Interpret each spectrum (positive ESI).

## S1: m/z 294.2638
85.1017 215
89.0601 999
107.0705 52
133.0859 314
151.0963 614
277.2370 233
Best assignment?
Ion C15H36NO4+, likely [M+NH4]+ of C15H32O4; structure open. Confidence 0.99. Elutes at 10.0 min.
Structure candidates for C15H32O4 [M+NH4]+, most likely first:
- 2-[2-(2-nonoxyethoxy)ethoxy]ethanol, CCCCCCCCCOCCOCCOCCO: 45%
- 2-[2-[2-(7-methyloctoxy)ethoxy]ethoxy]ethanol, CC(C)CCCCCCOCCOCCOCCO: 4%
- not listed: 51%
Peaks:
- 151.0963 = C6H15O4+
- 107.0705 = C4H11O3+
- 85.1017 = C6H13+

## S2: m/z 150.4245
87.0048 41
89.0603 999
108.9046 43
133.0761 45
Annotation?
Unknown. Elutes at 10.7 min.

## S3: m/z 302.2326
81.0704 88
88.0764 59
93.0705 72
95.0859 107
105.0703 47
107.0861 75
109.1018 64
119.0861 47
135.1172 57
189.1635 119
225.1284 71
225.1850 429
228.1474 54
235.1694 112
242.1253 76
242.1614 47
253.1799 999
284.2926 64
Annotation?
Ion C16H32NO4+, likely [M+NH4]+ of C16H28O4; structure open. Confidence 0.96. Elutes at 9.8 min.
Peaks:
- 253.1799 = C15H25O3+
- 235.1694 = C15H23O2+
- 225.1850 = C14H25O2+
- 135.1172 = C10H15+
- 119.0861 = C9H11+
- 109.1018 = C8H13+
- 107.0861 = C8H11+
- 105.0703 = C8H9+
- 95.0859 = C7H11+
- 93.0705 = C7H9+
- 81.0704 = C6H9+

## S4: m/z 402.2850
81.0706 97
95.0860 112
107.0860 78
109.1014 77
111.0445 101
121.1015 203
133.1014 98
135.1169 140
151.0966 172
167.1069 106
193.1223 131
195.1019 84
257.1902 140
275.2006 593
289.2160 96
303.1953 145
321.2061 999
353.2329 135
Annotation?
Ion C21H40NO6+, likely [M+NH4]+ of C21H36O6; structure open. Confidence 0.97. Elutes at 10.1 min.
Peaks:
- 353.2329 = C20H33O5+
- 321.2061 = C19H29O4+
- 275.2006 = C18H27O2+
- 257.1902 = C18H25O+
- 195.1019 = C11H15O3+
- 193.1223 = C12H17O2+
- 167.1069 = C10H15O2+
- 151.0966 = C6H15O4+
- 135.1169 = C10H15+
- 133.1014 = C10H13+
- 121.1015 = C9H13+
- 111.0445 = C6H7O2+
- 109.1014 = C8H13+
- 107.0860 = C8H11+
- 95.0860 = C7H11+
- 81.0706 = C6H9+

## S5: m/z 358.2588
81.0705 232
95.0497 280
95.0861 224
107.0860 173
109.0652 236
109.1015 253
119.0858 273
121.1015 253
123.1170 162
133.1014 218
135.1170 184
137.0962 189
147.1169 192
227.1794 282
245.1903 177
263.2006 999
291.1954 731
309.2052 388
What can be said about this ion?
Ion C19H36NO5+, likely [M+NH4]+ of C19H32O5; structure open. Confidence 0.96. Elutes at 9.8 min.
Peaks:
- 263.2006 = C17H27O2+
- 245.1903 = C17H25O+
- 227.1794 = C17H23+
- 147.1169 = C11H15+
- 137.0962 = C9H13O+
- 135.1170 = C10H15+
- 133.1014 = C10H13+
- 123.1170 = C9H15+
- 121.1015 = C9H13+
- 119.0858 = C9H11+
- 109.1015 = C8H13+
- 109.0652 = C7H9O+
- 107.0860 = C8H11+
- 95.0861 = C7H11+
- 95.0497 = C6H7O+
- 81.0705 = C6H9+

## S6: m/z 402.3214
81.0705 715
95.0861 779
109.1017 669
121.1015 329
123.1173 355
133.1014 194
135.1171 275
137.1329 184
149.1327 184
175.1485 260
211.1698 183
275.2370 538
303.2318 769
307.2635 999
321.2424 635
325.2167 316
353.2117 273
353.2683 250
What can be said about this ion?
Ion C22H44NO5+, likely [M+NH4]+ of C22H40O5; structure open. Confidence 0.95. Elutes at 10.9 min.
Peaks:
- 307.2635 = C20H35O2+
- 275.2370 = C19H31O+
- 211.1698 = C13H23O2+
- 175.1485 = C13H19+
- 149.1327 = C11H17+
- 137.1329 = C10H17+
- 135.1171 = C10H15+
- 133.1014 = C10H13+
- 123.1173 = C9H15+
- 121.1015 = C9H13+
- 109.1017 = C8H13+
- 95.0861 = C7H11+
- 81.0705 = C6H9+

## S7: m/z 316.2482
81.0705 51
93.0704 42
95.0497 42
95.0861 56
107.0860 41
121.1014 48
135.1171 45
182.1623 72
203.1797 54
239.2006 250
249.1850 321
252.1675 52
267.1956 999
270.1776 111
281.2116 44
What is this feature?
Ion C17H34NO4+, likely [M+NH4]+ of C17H30O4; structure open. Confidence 0.97. Elutes at 10.1 min.
Peaks:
- 281.2116 = C17H29O3+
- 267.1956 = C16H27O3+
- 249.1850 = C16H25O2+
- 239.2006 = C15H27O2+
- 203.1797 = C15H23+
- 135.1171 = C10H15+
- 121.1014 = C9H13+
- 107.0860 = C8H11+
- 95.0861 = C7H11+
- 95.0497 = C6H7O+
- 93.0704 = C7H9+
- 81.0705 = C6H9+

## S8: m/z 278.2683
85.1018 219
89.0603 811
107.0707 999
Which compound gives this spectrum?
Ion C15H36NO3+, likely [M+NH4]+ of C15H32O3; structure open. Likely class: Organooxygen compounds. Confidence 0.97. Elutes at 10.6 min.
Structure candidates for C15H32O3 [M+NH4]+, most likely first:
- 2-(2-undecoxyethoxy)ethanol, CCCCCCCCCCCOCCOCCO: 40%
- 2-[2-(9-methyldecoxy)ethoxy]ethanol, CC(C)CCCCCCCCOCCOCCO: 5%
- not listed: 55%
Peaks:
- 107.0707 = C4H11O3+
- 85.1018 = C6H13+

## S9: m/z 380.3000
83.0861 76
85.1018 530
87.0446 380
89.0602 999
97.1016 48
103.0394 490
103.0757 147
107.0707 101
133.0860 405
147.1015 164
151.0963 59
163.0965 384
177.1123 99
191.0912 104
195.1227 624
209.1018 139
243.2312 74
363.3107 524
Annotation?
Ion C19H42NO6+, likely [M+NH4]+ of C19H38O6; structure open. Likely class: Carboxylic acids and derivatives. Confidence 0.97. Elutes at 10.6 min.
Structure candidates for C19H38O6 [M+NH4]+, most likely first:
- 2-[2-[2-(2-undecoxyethoxy)ethoxy]ethoxy]acetic acid, CCCCCCCCCCCOCCOCCOCCOCC(=O)O: 11%
- not listed: 89%
Peaks:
- 209.1018 = C8H17O6+
- 195.1227 = C8H19O5+
- 191.0912 = C8H15O5+
- 177.1123 = C8H17O4+
- 163.0965 = C7H15O4+
- 151.0963 = C6H15O4+
- 147.1015 = C7H15O3+
- 133.0860 = C6H13O3+
- 107.0707 = C4H11O3+
- 103.0757 = C5H11O2+
- 103.0394 = C4H7O3+
- 97.1016 = C7H13+
- 89.0602 = C4H9O2+
- 87.0446 = C4H7O2+
- 85.1018 = C6H13+
- 83.0861 = C6H11+

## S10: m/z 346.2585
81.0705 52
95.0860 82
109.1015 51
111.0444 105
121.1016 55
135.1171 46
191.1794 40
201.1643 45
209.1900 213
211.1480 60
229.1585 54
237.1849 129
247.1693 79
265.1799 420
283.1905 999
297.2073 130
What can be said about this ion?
Ion C18H36NO5+, likely [M+NH4]+ of C18H32O5; structure open. Confidence 0.99. Elutes at 10.5 min.
Peaks:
- 297.2073 = C17H29O4+
- 283.1905 = C16H27O4+
- 265.1799 = C16H25O3+
- 247.1693 = C16H23O2+
- 237.1849 = C15H25O2+
- 209.1900 = C14H25O+
- 201.1643 = C15H21+
- 135.1171 = C10H15+
- 121.1016 = C9H13+
- 111.0444 = C6H7O2+
- 109.1015 = C8H13+
- 95.0860 = C7H11+
- 81.0705 = C6H9+

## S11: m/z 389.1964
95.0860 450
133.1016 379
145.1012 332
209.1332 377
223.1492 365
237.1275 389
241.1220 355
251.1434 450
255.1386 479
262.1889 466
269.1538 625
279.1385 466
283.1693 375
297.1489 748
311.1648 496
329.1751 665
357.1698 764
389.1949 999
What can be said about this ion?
Unassigned. Elutes at 9.9 min.

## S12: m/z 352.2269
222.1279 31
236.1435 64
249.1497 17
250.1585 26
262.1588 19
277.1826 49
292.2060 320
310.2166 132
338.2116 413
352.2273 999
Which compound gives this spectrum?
Ion C23H30NO2+, likely [M+H]+ of C23H29NO2; structure open. Confidence 0.76. Elutes at 11.3 min.
Peaks:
- 352.2273 = C23H30NO2+ precursor
- 338.2116 = C22H28NO2+
- 310.2166 = C21H28NO+
- 292.2060 = C21H26N+
- 277.1826 = C20H23N+•
- 236.1435 = C17H18N+
- 222.1279 = C16H16N+

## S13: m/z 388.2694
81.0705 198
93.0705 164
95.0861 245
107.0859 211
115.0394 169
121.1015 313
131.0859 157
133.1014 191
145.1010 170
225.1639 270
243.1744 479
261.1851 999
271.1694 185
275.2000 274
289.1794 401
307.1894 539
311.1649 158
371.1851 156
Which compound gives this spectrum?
Ion C20H38NO6+, likely [M+NH4]+ of C20H34O6; structure open. Confidence 0.94. Elutes at 9.9 min.
Peaks:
- 271.1694 = C18H23O2+
- 261.1851 = C17H25O2+
- 243.1744 = C17H23O+
- 225.1639 = C17H21+
- 145.1010 = C11H13+
- 133.1014 = C10H13+
- 131.0859 = C10H11+
- 121.1015 = C9H13+
- 115.0394 = C5H7O3+
- 107.0859 = C8H11+
- 95.0861 = C7H11+
- 93.0705 = C7H9+
- 81.0705 = C6H9+

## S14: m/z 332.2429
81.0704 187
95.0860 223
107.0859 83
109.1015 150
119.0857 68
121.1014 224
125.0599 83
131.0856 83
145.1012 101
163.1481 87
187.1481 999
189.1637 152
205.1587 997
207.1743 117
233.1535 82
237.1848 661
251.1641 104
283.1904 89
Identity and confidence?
Ion C17H34NO5+, likely [M+NH4]+ of C17H30O5; structure open. Confidence 0.99. Elutes at 10.0 min.
Peaks:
- 283.1904 = C16H27O4+
- 237.1848 = C15H25O2+
- 233.1535 = C15H21O2+
- 207.1743 = C14H23O+
- 205.1587 = C14H21O+
- 189.1637 = C14H21+
- 187.1481 = C14H19+
- 163.1481 = C12H19+
- 145.1012 = C11H13+
- 131.0856 = C10H11+
- 125.0599 = C7H9O2+
- 121.1014 = C9H13+
- 119.0857 = C9H11+
- 109.1015 = C8H13+
- 107.0859 = C8H11+
- 95.0860 = C7H11+
- 81.0704 = C6H9+

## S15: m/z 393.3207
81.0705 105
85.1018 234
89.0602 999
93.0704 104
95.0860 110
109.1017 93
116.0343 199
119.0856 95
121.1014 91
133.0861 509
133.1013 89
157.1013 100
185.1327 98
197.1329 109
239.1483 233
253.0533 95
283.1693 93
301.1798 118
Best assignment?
Ion C21H45O6+, likely [M+H]+ of C21H44O6; structure open. Likely class: Organooxygen compounds. Confidence 0.93. Elutes at 10.5 min.
Structure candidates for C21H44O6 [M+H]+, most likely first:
- 2-[2-[2-[2-(2-undecoxyethoxy)ethoxy]ethoxy]ethoxy]ethanol, CCCCCCCCCCCOCCOCCOCCOCCOCCO: 10%
- not listed: 90%
Peaks:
- 185.1327 = C14H17+
- 157.1013 = C12H13+
- 133.1013 = C10H13+
- 121.1014 = C9H13+
- 119.0856 = C9H11+
- 109.1017 = C8H13+
- 95.0860 = C7H11+
- 93.0704 = C7H9+
- 85.1018 = C6H13+
- 81.0705 = C6H9+

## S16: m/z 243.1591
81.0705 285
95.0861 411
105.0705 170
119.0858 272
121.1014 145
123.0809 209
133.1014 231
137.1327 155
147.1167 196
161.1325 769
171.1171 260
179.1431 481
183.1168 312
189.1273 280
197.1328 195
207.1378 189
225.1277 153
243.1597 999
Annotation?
Composition C13H23O4+; not identified further. Confidence 1.00. Elutes at 9.6 min.
Peaks:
- 243.1597 = C13H23O4+ precursor
- 207.1378 = C13H19O2+
- 189.1273 = C13H17O+
- 179.1431 = C12H19O+
- 171.1171 = C13H15+
- 161.1325 = C12H17+
- 147.1167 = C11H15+
- 137.1327 = C10H17+
- 133.1014 = C10H13+
- 123.0809 = C8H11O+
- 121.1014 = C9H13+
- 119.0858 = C9H11+
- 105.0705 = C8H9+
- 95.0861 = C7H11+
- 81.0705 = C6H9+

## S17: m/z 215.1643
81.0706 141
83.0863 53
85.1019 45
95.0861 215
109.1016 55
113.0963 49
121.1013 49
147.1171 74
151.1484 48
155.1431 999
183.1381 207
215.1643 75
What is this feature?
Composition C12H23O3+; not identified further. Confidence 1.00. Elutes at 9.9 min.
Peaks:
- 215.1643 = C12H23O3+ precursor
- 183.1381 = C11H19O2+
- 155.1431 = C10H19O+
- 151.1484 = C11H19+
- 147.1171 = C11H15+
- 121.1013 = C9H13+
- 113.0963 = C7H13O+
- 109.1016 = C8H13+
- 95.0861 = C7H11+
- 85.1019 = C6H13+
- 83.0863 = C6H11+
- 81.0706 = C6H9+

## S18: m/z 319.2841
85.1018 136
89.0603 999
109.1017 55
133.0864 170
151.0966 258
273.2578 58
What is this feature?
Composition C18H39O4+; not identified further. Confidence 1.00. Elutes at 11.2 min.
Peaks:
- 151.0966 = C6H15O4+
- 109.1017 = C8H13+
- 85.1018 = C6H13+

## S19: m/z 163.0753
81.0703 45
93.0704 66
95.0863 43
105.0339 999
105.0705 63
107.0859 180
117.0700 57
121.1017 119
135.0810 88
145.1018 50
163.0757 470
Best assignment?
Composition C10H11O2+; not identified further. Confidence 1.00. Elutes at 10.5 min.
Peaks:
- 163.0757 = C10H11O2+ precursor
- 135.0810 = C9H11O+
- 117.0700 = C9H9+
- 107.0859 = C8H11+
- 105.0705 = C8H9+
- 105.0339 = C7H5O+
- 93.0704 = C7H9+
- 81.0703 = C6H9+

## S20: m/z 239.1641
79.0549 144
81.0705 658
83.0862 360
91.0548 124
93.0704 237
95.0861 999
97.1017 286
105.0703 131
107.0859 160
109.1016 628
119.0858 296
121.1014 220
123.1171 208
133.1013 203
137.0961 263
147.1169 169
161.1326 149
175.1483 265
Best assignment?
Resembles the [M+H-H2O]+ spectrum of Dodecanedioic acid (O=C(O)CCCCCCCCCCC(=O)O, m/z 213.1485); the precursor differs by +C2H2. That gives C14H23O3+. Likely change: C2H2 more (two carbons and a double bond). The scaffold is a hypothesis. Elutes at 10.0 min.
Peaks:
- 175.1483 = C13H19+
- 161.1326 = C12H17+
- 147.1169 = C11H15+
- 137.0961 = C9H13O+
- 133.1013 = C10H13+
- 123.1171 = C9H15+
- 121.1014 = C9H13+
- 119.0858 = C9H11+
- 109.1016 = C8H13+
- 107.0859 = C8H11+
- 105.0703 = C8H9+
- 97.1017 = C7H13+
- 95.0861 = C7H11+
- 93.0704 = C7H9+
- 91.0548 = C7H7+
- 83.0862 = C6H11+
- 81.0705 = C6H9+
- 79.0549 = C6H7+

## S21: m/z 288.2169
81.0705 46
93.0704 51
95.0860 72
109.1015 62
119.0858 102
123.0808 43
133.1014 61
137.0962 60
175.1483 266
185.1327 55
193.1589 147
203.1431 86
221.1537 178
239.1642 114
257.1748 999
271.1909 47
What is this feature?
Composition C15H30NO4+; not identified further. Confidence 1.00. Elutes at 10.0 min.
Peaks:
- 271.1909 = C15H27O4+
- 257.1748 = C14H25O4+
- 239.1642 = C14H23O3+
- 221.1537 = C14H21O2+
- 203.1431 = C14H19O+
- 193.1589 = C13H21O+
- 185.1327 = C14H17+
- 175.1483 = C13H19+
- 137.0962 = C9H13O+
- 133.1014 = C10H13+
- 123.0808 = C8H11O+
- 119.0858 = C9H11+
- 109.1015 = C8H13+
- 95.0860 = C7H11+
- 93.0704 = C7H9+
- 81.0705 = C6H9+

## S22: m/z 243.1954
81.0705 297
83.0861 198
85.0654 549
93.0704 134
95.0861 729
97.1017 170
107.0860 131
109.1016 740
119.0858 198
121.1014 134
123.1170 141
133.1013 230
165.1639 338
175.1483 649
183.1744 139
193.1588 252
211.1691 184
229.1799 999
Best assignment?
Composition C14H27O3+; not identified further. Confidence 1.00. Elutes at 10.3 min.
Peaks:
- 229.1799 = C13H25O3+
- 211.1691 = C13H23O2+
- 193.1588 = C13H21O+
- 183.1744 = C12H23O+
- 175.1483 = C13H19+
- 165.1639 = C12H21+
- 133.1013 = C10H13+
- 123.1170 = C9H15+
- 121.1014 = C9H13+
- 119.0858 = C9H11+
- 109.1016 = C8H13+
- 107.0860 = C8H11+
- 97.1017 = C7H13+
- 95.0861 = C7H11+
- 93.0704 = C7H9+
- 85.0654 = C5H9O+
- 83.0861 = C6H11+
- 81.0705 = C6H9+

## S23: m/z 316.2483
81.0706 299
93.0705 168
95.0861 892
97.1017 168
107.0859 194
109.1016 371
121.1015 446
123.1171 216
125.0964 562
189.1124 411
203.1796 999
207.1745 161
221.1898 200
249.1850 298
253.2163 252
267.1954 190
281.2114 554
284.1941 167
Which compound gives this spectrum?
Composition C17H34NO4+; not identified further. Confidence 1.00. Elutes at 9.8 min.
Peaks:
- 281.2114 = C17H29O3+
- 253.2163 = C16H29O2+
- 249.1850 = C16H25O2+
- 221.1898 = C15H25O+
- 207.1745 = C14H23O+
- 203.1796 = C15H23+
- 189.1124 = C9H17O4+
- 125.0964 = C8H13O+
- 123.1171 = C9H15+
- 121.1015 = C9H13+
- 109.1016 = C8H13+
- 107.0859 = C8H11+
- 97.1017 = C7H13+
- 95.0861 = C7H11+
- 93.0705 = C7H9+
- 81.0706 = C6H9+

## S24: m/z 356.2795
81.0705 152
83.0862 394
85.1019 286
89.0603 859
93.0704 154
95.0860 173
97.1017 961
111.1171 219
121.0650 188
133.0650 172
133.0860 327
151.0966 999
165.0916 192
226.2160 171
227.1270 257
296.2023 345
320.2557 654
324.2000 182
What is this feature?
Composition C20H38NO4+; not identified further. Confidence 0.99. Elutes at 10.4 min.
Peaks:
- 165.0916 = C10H13O2+
- 151.0966 = C6H15O4+
- 133.0650 = C9H9O+
- 121.0650 = C8H9O+
- 111.1171 = C8H15+
- 97.1017 = C7H13+
- 95.0860 = C7H11+
- 93.0704 = C7H9+
- 85.1019 = C6H13+
- 83.0862 = C6H11+
- 81.0705 = C6H9+

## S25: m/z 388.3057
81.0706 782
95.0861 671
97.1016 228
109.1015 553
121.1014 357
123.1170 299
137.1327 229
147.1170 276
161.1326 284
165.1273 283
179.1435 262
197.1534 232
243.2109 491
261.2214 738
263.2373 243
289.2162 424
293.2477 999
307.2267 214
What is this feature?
Ion C21H42NO5+, likely [M+NH4]+ of C21H38O5; structure open. Confidence 0.98. Elutes at 10.8 min.
Peaks:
- 293.2477 = C19H33O2+
- 263.2373 = C18H31O+
- 261.2214 = C18H29O+
- 243.2109 = C18H27+
- 197.1534 = C12H21O2+
- 179.1435 = C12H19O+
- 165.1273 = C11H17O+
- 161.1326 = C12H17+
- 147.1170 = C11H15+
- 137.1327 = C10H17+
- 123.1170 = C9H15+
- 121.1014 = C9H13+
- 109.1015 = C8H13+
- 97.1016 = C7H13+
- 95.0861 = C7H11+
- 81.0706 = C6H9+

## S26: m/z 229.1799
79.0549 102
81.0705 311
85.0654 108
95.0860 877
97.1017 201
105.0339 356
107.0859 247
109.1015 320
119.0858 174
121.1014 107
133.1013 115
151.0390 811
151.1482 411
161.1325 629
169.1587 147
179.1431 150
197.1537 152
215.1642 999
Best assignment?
Ion C13H25O3+, likely [M+H]+ of C13H24O3; structure open. Confidence 0.92. Elutes at 9.9 min.
Peaks:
- 215.1642 = C12H23O3+
- 197.1537 = C12H21O2+
- 179.1431 = C12H19O+
- 169.1587 = C11H21O+
- 161.1325 = C12H17+
- 151.1482 = C11H19+
- 133.1013 = C10H13+
- 121.1014 = C9H13+
- 119.0858 = C9H11+
- 109.1015 = C8H13+
- 107.0859 = C8H11+
- 97.1017 = C7H13+
- 95.0860 = C7H11+
- 85.0654 = C5H9O+
- 81.0705 = C6H9+
- 79.0549 = C6H7+

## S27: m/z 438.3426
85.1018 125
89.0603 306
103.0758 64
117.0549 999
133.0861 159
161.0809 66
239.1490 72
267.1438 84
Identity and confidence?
Ion C22H48NO7+, likely [M+NH4]+ of C22H44O7; structure open. Confidence 0.98. Elutes at 10.9 min.
Structure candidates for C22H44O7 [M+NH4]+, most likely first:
- CCCCCCCCCCCOCCOCCOCCOCCOCC(=O)OC (in silico): 17%
- not listed: 83%
Peaks:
- 239.1490 = C10H23O6+
- 161.0809 = C7H13O4+
- 133.0861 = C6H13O3+
- 117.0549 = C5H9O3+
- 103.0758 = C5H11O2+
- 89.0603 = C4H9O2+
- 85.1018 = C6H13+

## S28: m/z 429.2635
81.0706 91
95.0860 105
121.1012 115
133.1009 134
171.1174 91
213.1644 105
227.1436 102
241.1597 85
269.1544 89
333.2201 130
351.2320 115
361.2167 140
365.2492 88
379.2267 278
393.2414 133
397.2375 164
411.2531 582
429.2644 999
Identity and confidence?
Composition C26H37O5+; not identified further. Confidence 0.99. Elutes at 10.9 min.
Peaks:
- 429.2644 = C26H37O5+ precursor
- 411.2531 = C26H35O4+
- 397.2375 = C25H33O4+
- 365.2492 = C25H33O2+
- 361.2167 = C25H29O2+
- 351.2320 = C24H31O2+
- 269.1544 = C18H21O2+
- 241.1597 = C17H21O+
- 227.1436 = C16H19O+
- 213.1644 = C16H21+
- 171.1174 = C13H15+
- 133.1009 = C10H13+
- 121.1012 = C9H13+
- 95.0860 = C7H11+
- 81.0706 = C6H9+

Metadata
Source given for the study: environmental samples
Acquired on: Q Exactive
Preparation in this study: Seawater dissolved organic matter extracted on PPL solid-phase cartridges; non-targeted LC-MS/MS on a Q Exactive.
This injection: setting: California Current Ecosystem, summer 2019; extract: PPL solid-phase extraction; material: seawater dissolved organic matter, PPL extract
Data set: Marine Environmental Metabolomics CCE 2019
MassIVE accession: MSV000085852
